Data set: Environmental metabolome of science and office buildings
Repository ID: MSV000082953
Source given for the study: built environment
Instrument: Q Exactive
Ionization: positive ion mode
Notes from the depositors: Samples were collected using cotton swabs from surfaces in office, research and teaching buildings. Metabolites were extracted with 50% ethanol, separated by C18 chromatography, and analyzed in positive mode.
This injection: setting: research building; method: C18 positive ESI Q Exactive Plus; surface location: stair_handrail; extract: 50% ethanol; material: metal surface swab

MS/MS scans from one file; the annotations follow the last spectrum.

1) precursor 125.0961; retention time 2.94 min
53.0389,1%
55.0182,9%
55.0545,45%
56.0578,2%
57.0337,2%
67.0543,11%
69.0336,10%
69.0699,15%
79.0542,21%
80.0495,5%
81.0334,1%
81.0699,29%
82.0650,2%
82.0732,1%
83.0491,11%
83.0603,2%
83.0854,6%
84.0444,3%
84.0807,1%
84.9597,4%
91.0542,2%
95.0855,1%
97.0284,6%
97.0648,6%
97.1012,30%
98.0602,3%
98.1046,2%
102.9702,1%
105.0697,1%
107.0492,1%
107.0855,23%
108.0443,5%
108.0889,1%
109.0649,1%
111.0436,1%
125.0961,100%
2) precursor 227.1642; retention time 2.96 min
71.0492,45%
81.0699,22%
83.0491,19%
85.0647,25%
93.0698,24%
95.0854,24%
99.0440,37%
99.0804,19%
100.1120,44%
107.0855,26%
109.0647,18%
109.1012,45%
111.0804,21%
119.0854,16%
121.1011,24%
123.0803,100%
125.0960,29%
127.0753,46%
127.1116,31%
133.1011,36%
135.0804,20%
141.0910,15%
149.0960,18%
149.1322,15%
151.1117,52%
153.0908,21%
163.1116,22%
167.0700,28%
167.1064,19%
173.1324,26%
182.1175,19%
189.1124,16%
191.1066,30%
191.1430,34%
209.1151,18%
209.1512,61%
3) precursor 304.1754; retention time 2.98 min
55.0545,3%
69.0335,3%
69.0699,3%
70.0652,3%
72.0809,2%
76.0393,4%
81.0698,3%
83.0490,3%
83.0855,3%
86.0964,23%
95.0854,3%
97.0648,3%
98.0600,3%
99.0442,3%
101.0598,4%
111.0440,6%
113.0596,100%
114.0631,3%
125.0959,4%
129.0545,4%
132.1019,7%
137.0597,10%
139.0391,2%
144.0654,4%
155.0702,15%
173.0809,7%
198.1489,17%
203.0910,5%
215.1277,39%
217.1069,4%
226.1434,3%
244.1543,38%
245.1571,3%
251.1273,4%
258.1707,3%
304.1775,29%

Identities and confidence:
1 (125.0961): The ion is C8H13O+. May be an in-source fragment.
2 (227.1642): Ion C13H23O3+, likely [M+H]+ of C13H22O3; structure open.
Ranked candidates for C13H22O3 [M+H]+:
- CC(=O)CC=C1C(C)(C)CC(O)CC1(C)O 0.07
- 6,6-dimethyl-2,5,10-undecanetrione, CC(=O)CCCC(C)(C)C(=O)CCC(C)=O 0.04
- not listed 0.89
3 (304.1754): Ion C14H26NO6+, likely [M+H]+ of C14H25NO6; structure open.
